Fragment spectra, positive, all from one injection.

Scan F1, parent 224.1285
LARGE, > 15 %: 93.070 [C7H9+] / 121.065 [C8H9O+] / 165.055 [C9H9O3+] / 224.128 [C12H18NO3+ precursor] | SMALL, ≤ 15 %: 58.065 [C3H8N+] / 60.081 [C3H10N+] / 72.937 / 79.054 [C6H7+] / 91.054 [C7H7+] / 113.964 / 119.049 [C8H7O+] / 131.974 / 141.959 / 155.975 / 159.969 / 182.902 / 200.972 / 207.051
Interpretation: Composition C12H18NO3+; not identified further. Confidence 1.00. Elutes at 153 s.

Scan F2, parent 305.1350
LARGE, > 15 %: 84.045 [C4H6NO+] / 102.055 [C4H8NO2+] / 116.071 [C5H10NO2+] / 144.066 [C6H10NO3+] / 162.076 [C6H12NO4+]
Interpretation: Likely formula C12H20N2O7 ([M+H]+, ion C12H21N2O7+). Likely class: Carboxylic acids and derivatives. Confidence 0.87. Elutes at 157 s.

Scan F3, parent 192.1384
LARGE, > 15 %: 133.065 [C9H9O+] / 192.138 [C12H18NO+ precursor] | SMALL, ≤ 15 %: 58.065 [C3H8N+] / 105.070 [C8H9+]
Interpretation: Composition C12H18NO+; not identified further. Confidence 0.91. Elutes at 159 s.
Candidates for C12H18NO [M]+, with the chance of each: (4-acetylphenyl)methyl-trimethylazanium, CC(=O)c1ccc(C[N+](C)(C)C)cc1: 0.30; other: 0.70

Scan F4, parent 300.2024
LARGE, > 15 %: 89.060 [C4H9O2+ (piece *CCOCCO)] / 133.086 [C6H13O3+ (piece *CCOCCOCCO)] / 177.112 / 283.175 [C12H27O7+] | SMALL, ≤ 15 %: 195.122 / 239.149
Interpretation: [M+NH4]+ of C12H26O7: Hexaethylene glycol, OCCOCCOCCOCCOCCOCCO. Likely class: Organooxygen compounds. Confidence 0.95. Elutes at 172 s.
Candidates for C12H26O7 [M+NH4]+, with the chance of each: Hexaethylene glycol, OCCOCCOCCOCCOCCOCCO: 0.95; other: 0.05

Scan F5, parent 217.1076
LARGE, > 15 %: 85.029 [C4H5O2+] / 101.060 [C5H9O2+] / 111.044 [C6H7O2+] / 143.070 [C7H11O3+] / 153.055 [C8H9O3+] / 155.070 [C8H11O3+] / 171.065 [C8H11O4+] / 173.081 [C8H13O4+] / 217.108 [C10H17O5+ precursor] | SMALL, ≤ 15 %: 55.054 [C4H7+] / 83.049 [C5H7O+] / 89.060 [C4H9O2+] / 97.065 [C6H9O+] / 113.024 [C5H5O3+] / 114.092 / 129.055 [C6H9O3+] / 189.076 [C8H13O5+] / 199.096
Interpretation: Composition C10H17O5+; not identified further. Confidence 0.99. Elutes at 156 s.

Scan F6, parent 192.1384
LARGE, > 15 %: 133.065 [C9H9O+] / 192.138 [C12H18NO+ precursor] | SMALL, ≤ 15 %: 58.065 [C3H8N+] / 105.070 [C8H9+]
Interpretation: Composition C12H18NO+; not identified further. Confidence 0.91. Elutes at 171 s.
Candidates for C12H18NO [M]+, with the chance of each: (4-acetylphenyl)methyl-trimethylazanium, CC(=O)c1ccc(C[N+](C)(C)C)cc1: 0.30; other: 0.70

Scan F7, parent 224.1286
LARGE, > 15 %: 93.070 [C7H9+] / 165.055 [C9H9O3+] / 224.128 [C12H18NO3+ precursor] | SMALL, ≤ 15 %: 58.065 [C3H8N+] / 60.081 [C3H10N+] / 72.937 / 79.054 [C6H7+] / 91.054 [C7H7+] / 113.964 / 119.049 [C8H7O+] / 121.065 [C8H9O+] / 131.974 / 141.959 / 155.975 / 159.969 / 182.902 / 200.972 / 206.117
Interpretation: Composition C12H18NO3+; not identified further. Confidence 1.00. Elutes at 171 s.

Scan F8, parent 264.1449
LARGE, > 15 %: 103.039 [C4H7O3+] / 127.075 [C7H11O2+] / 145.086 [C7H13O3+] / 169.086 [C9H13O3+] / 183.101 [C10H15O3+] | SMALL, ≤ 15 %: 85.028 [C4H5O2+] / 99.044 [C5H7O2+] / 99.081 [C6H11O+] / 109.065 [C7H9O+] / 111.044 [C6H7O2+] / 117.091 [C6H13O2+] / 121.101 / 123.080 [C8H11O+] / 141.091 [C8H13O2+] / 193.086 [C11H13O3+] / 211.096 [C11H15O4+] / 229.107 [C11H17O5+] / 247.118 [C11H19O6+]
Interpretation: Composition C11H22NO6+; not identified further. Confidence 0.99. Elutes at 170 s.

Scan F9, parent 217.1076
LARGE, > 15 %: 111.044 [C6H7O2+] / 155.070 [C8H11O3+] / 173.081 [C8H13O4+] / 217.107 [C10H17O5+ precursor] | SMALL, ≤ 15 %: 55.054 [C4H7+] / 83.049 [C5H7O+] / 85.065 [C5H9O+] / 89.060 [C4H9O2+] / 97.065 [C6H9O+] / 101.060 [C5H9O2+] / 111.081 [C7H11O+] / 113.060 / 114.091 / 127.075 [C7H11O2+] / 129.055 [C6H9O3+] / 139.075 / 181.085 / 199.096 [C10H15O4+]
Interpretation: Composition C10H17O5+; not identified further. Confidence 0.99. Elutes at 150 s.

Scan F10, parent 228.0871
LARGE, > 15 %: 163.940 / 168.065 [C8H10NO3+] / 181.951 / 182.081 [C9H12NO3+] / 210.076 [C10H12NO4+] / 228.086 [C10H14NO5+ precursor] | SMALL, ≤ 15 %: 119.975 / 122.060 [C7H8NO+] / 128.951 / 136.076 [C8H10NO+] / 146.962 / 150.055 [C8H8NO2+] / 163.965 / 164.070 [C9H10NO2+] / 166.086 [C9H12NO2+] / 186.956 / 192.065 [C10H10NO3+] / 210.111
Interpretation: Likely formula C10H13NO5 ([M+H]+, ion C10H14NO5+). Confidence 0.91. Elutes at 162 s.
Candidates for C10H13NO5 [M+H]+, with the chance of each: O=C(O)CCc1c[nH]c(CO)c1CC(=O)O: 0.07; 2-[(3-oxocyclohexen-1-yl)amino]butanedioic acid, O=C(O)CC(NC1=CC(=O)CCC1)C(=O)O: 0.04; other: 0.89

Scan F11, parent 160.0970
LARGE, > 15 %: 98.097 [C6H12N+] / 142.086 [C7H12NO2+] / 160.097 [C7H14NO3+ precursor] | SMALL, ≤ 15 %: 56.050 / 70.065 [C4H8N+] / 100.076 / 113.964 / 114.092 [C6H12NO+] / 116.107 / 131.974
Interpretation: Likely formula C7H13NO3 ([M+H]+, ion C7H14NO3+). Confidence 0.93. Elutes at 160 s.
Candidates for C7H13NO3 [M+H]+, with the chance of each: 7-amino-3-oxoheptanoic acid, NCCCCC(=O)CC(=O)O: 0.10; other: 0.90

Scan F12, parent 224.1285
LARGE, > 15 %: 93.070 [C7H9+] / 121.065 [C8H9O+] / 165.055 [C9H9O3+] / 224.128 [C12H18NO3+ precursor] | SMALL, ≤ 15 %: 58.065 [C3H8N+] / 60.081 [C3H10N+] / 79.054 [C6H7+] / 91.054 [C7H7+] / 113.964 / 119.049 [C8H7O+] / 131.974 / 141.959 / 155.975 / 159.969 / 182.902 / 200.972 / 206.082 / 207.051
Interpretation: Composition C12H18NO3+; not identified further. Confidence 1.00. Elutes at 159 s.

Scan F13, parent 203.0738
LARGE, > 15 %: 83.049 [C5H7O+] / 101.060 [C5H9O2+] / 109.065 [C7H9O+] / 111.044 [C6H7O2+] / 113.042 [C6H9S+] / 129.055 [C6H9O3+] / 135.080 [C9H11O+] / 203.073 [C9H15O3S+ precursor] | SMALL, ≤ 15 %: 55.054 [C4H7+] / 79.054 [C6H7+] / 93.070 [C7H9+] / 95.049 [C6H7O+] / 107.086 [C8H11+] / 145.032 [C6H9O2S+] / 147.065 / 155.052 [C8H11OS+] / 167.052 [C9H11OS+] / 185.063 [C9H13O2S+]
Interpretation: Precursor ion composition C9H15O3S+; no structure assigned. Elutes at 165 s.

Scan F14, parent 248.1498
LARGE, > 15 %: 101.060 [C5H9O2+] / 230.139 [C11H20NO4+] | SMALL, ≤ 15 %: 99.044 / 112.076 / 126.091 / 137.060 / 142.050 / 155.070 [C8H11O3+] / 167.070 / 171.102 / 185.081 [C9H13O4+] / 195.102 / 204.121 / 213.076 / 213.136 / 224.927 / 231.086 / 248.150 [C11H22NO5+ precursor]
Interpretation: Composition C11H22NO5+; not identified further. Confidence 0.99. Elutes at 151 s.

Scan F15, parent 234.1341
LARGE, > 15 %: 97.065 [C6H9O+] / 111.044 [C6H7O2+] / 111.081 [C7H11O+] / 139.075 [C8H11O2+] / 153.091 [C9H13O2+] / 155.071 [C8H11O3+] / 164.057 / 171.102 [C9H15O3+] / 173.081 [C8H13O4+] / 175.075 / 181.086 [C10H13O3+] / 199.096 [C10H15O4+] / 216.124 [C10H18NO4+] / 217.107 [C10H17O5+] | SMALL, ≤ 15 %: 99.044 [C5H7O2+] / 113.060 [C6H9O2+] / 116.107 / 131.085
Interpretation: Composition C10H20NO5+; not identified further. Confidence 1.00. Elutes at 152 s.

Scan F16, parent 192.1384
LARGE, > 15 %: 133.065 [C9H9O+] / 192.138 [C12H18NO+ precursor] | SMALL, ≤ 15 %: 58.065 [C3H8N+] / 105.070 [C8H9+]
Interpretation: Composition C12H18NO+; not identified further. Confidence 0.91. Elutes at 153 s.
Candidates for C12H18NO [M]+, with the chance of each: (4-acetylphenyl)methyl-trimethylazanium, CC(=O)c1ccc(C[N+](C)(C)C)cc1: 0.30; other: 0.70

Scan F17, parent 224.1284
LARGE, > 15 %: 93.070 [C7H9+] / 121.065 [C8H9O+] / 165.055 [C9H9O3+] / 224.128 [C12H18NO3+ precursor] | SMALL, ≤ 15 %: 58.065 [C3H8N+] / 60.081 [C3H10N+] / 79.054 [C6H7+] / 91.054 [C7H7+] / 113.060 [C6H9O2+] / 113.964 / 119.049 [C8H7O+] / 131.974 / 141.959 / 155.975 / 159.969 / 177.956 / 182.902 / 200.972
Interpretation: Composition C12H18NO3+; not identified further. Confidence 1.00. Elutes at 165 s.

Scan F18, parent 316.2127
LARGE, > 15 %: 87.044 [C4H7O2+] / 175.096 [C8H15O4+] / 216.123 [C10H18NO4+] / 316.213 [C16H30NO5+ precursor] | SMALL, ≤ 15 %: 58.065 [C3H8N+] / 72.081 [C4H10N+] / 74.096 [C4H12N+] / 85.065 [C5H9O+] / 90.091 [C4H12NO+] / 109.065 [C7H9O+] / 116.107 [C6H14NO+] / 128.107 [C7H14NO+] / 131.070 [C6H11O3+] / 159.066 [C7H11O4+] / 176.091 [C7H14NO4+] / 263.151 / 298.164 / 298.201 [C16H28NO4+]
Interpretation: Likely formula C16H29NO5 ([M+H]+, ion C16H30NO5+). Confidence 0.73. Elutes at 170 s.

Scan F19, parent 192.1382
LARGE, > 15 %: 133.065 [C9H9O+] / 192.138 [C12H18NO+ precursor] | SMALL, ≤ 15 %: 58.065 [C3H8N+] / 105.070 [C8H9+]
Interpretation: Composition C12H18NO+; not identified further. Confidence 0.91. Elutes at 165 s.
Candidates for C12H18NO [M]+, with the chance of each: (4-acetylphenyl)methyl-trimethylazanium, CC(=O)c1ccc(C[N+](C)(C)C)cc1: 0.30; other: 0.70

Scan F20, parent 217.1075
LARGE, > 15 %: 83.049 [C5H7O+] / 89.060 [C4H9O2+] / 101.060 [C5H9O2+] / 111.044 [C6H7O2+] / 129.055 [C6H9O3+] / 149.096 / 155.070 [C8H11O3+] / 158.118 / 159.121 / 173.081 [C8H13O4+] / 217.108 [C10H17O5+ precursor] | SMALL, ≤ 15 %: 55.055 [C4H7+] / 111.081 [C7H11O+] / 131.086 / 140.107 / 141.110 / 199.078 / 199.096 [C10H15O4+]
Interpretation: Composition C10H17O5+; not identified further. Confidence 0.96. Elutes at 168 s.

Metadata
Species named by the depositors: Cyanobacteria
Instrument: Q Exactive
Preparation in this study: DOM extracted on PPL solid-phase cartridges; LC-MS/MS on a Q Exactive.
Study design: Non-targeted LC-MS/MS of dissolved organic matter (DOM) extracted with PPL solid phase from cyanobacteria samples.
Extract: PPL solid phase extraction
Material: dissolved organic matter PPL extract
Study: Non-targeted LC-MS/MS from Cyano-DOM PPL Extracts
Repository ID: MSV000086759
